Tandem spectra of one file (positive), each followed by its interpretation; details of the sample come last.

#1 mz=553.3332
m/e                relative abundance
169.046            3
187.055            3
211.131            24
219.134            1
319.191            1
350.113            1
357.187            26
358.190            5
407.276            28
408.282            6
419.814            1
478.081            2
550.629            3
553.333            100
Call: Ion C28H50NaO9+, likely [M+Na]+ of C28H50O9; structure open. Class: Fatty Acyls. Estimated probability 0.97. Observed at 7.8 min.
Fragment ions: 553.333 = C28H50NaO9+ (precursor) | 407.276 = C22H40NaO5+ | 357.187 = C16H30NaO7+ | 211.131 = C10H20NaO3+ | 169.046 = C6H10NaO4+
Structure candidates for C28H50O9 [M+Na]+, most likely first: CCCCCCC=CCC(CC(=O)OC(CCCCCCC)CC(=O)O)OC1OC(C)C(O)C(O)C1O 12% | CCCCCCCC=CC(CC(=O)O)OC(=O)CC(CCCCCCC)OC1OC(C)C(O)C(O)C1O (in silico) 11% | not listed 77%

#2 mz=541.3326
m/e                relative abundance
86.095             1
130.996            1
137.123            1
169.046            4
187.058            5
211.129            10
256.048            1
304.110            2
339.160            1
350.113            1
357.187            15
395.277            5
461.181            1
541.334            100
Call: Ion C27H50NaO9+, likely [M+Na]+ of C27H50O9; structure open. Estimated probability 0.95. Observed at 7.8 min.
Fragment ions: 541.334 = C27H50NaO9+ (precursor) | 357.187 = C16H30NaO7+ | 187.058 = C6H12NaO5+ | 169.046 = C6H10NaO4+
Structure candidates for C27H50O9 [M+Na]+, most likely first: CCCCCCCCC(CC(=O)O)OC(=O)CC(CCCCCCC)OC1OC(C)C(O)C(O)C1O (in silico) 14% | CCCCCCCC(CC(=O)OC)OC(=O)CC(CCCCCCC)OC1OC(C)C(O)C(O)C1O (in silico) 5% | not listed 81%

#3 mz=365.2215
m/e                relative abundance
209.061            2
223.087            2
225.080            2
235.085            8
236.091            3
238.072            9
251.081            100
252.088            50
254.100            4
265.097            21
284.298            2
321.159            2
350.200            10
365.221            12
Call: Ion C23H29N2O2+, likely [M+H]+ of C23H28N2O2; structure open. Class: Anthracenes. Estimated probability 0.95. Observed at 9.3 min.
Fragment ions: 365.221 = C23H29N2O2+ (precursor) | 265.097 = C16H13N2O2+ | 252.088 = C15H12N2O2+• | 251.081 = C15H11N2O2+ | 235.085 = C15H11N2O+

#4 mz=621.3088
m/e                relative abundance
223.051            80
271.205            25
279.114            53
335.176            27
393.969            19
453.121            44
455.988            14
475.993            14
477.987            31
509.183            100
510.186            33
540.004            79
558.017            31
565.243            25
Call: Ion C33H51O7P2+, likely [M+H]+ of C33H50O7P2; structure open. Estimated probability 0.91. Observed at 10.0 min.
Fragment ions: 509.183 = C25H35O7P2+ | 453.121 = C21H27O7P2+ | 335.176 = C19H28O3P+ | 279.114 = C15H20O3P+ | 271.205 = C19H27O+ | 223.051 = C11H12O3P+
Structure candidates for C33H50O7P2 [M+H]+, most likely first: CC(C)(C)c1ccc(OP2OCC3(CO2)COP(=O)(Oc2ccc(C(C)(C)C)cc2C(C)(C)C)OC3)c(C(C)(C)C)c1 12% | not listed 88%

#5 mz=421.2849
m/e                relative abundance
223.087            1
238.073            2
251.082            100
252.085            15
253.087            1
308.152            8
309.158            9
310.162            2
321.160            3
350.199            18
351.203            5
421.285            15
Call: Ion C27H37N2O2+, likely [M+H]+ of C27H36N2O2; structure open. Estimated probability 0.99. Observed at 10.6 min.
Fragment ions: 421.285 = C27H37N2O2+ (precursor) | 350.199 = C22H26N2O2+• | 309.158 = C19H21N2O2+ | 251.082 = C15H11N2O2+
Structure candidates for C27H36N2O2 [M+H]+, most likely first: 1-(2-ethylhexylamino)-4-(pentylamino)anthracene-9,10-dione, CCCCCNc1ccc(NCC(CC)CCCC)c2c1C(=O)c1ccccc1C2=O 10% | CCCCCCCCNc1ccc(NCCCCC)c2c1C(=O)c1ccccc1C2=O (in silico) 9% | CCCCC(CC)CNc1ccc(NCCC(C)C)c2c1C(=O)c1ccccc1C2=O 9% | not listed 72%

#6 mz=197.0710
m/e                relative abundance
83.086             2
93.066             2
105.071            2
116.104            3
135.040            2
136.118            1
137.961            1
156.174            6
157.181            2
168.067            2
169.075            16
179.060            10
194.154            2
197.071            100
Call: Ion C12H9N2O+, likely [M+H]+ of C12H8N2O; structure open. Estimated probability 0.98. Observed at 10.7 min.
Fragment ions: 197.071 = C12H9N2O+ (precursor) | 179.060 = C12H7N2+ (H2O lost) | 169.075 = C11H9N2+ (CO lost)

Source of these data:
MS platform: impact
Run type: standard
Material: Pseudomonas aeruginosa secondary metabolite standards (PA mix)
Study: Porcine Gastric Mucin Impacts Pseudomonas aeruginosa Chemotype
Tags: mucin, porcine gastric mucin, artificial sputum medium, ASM
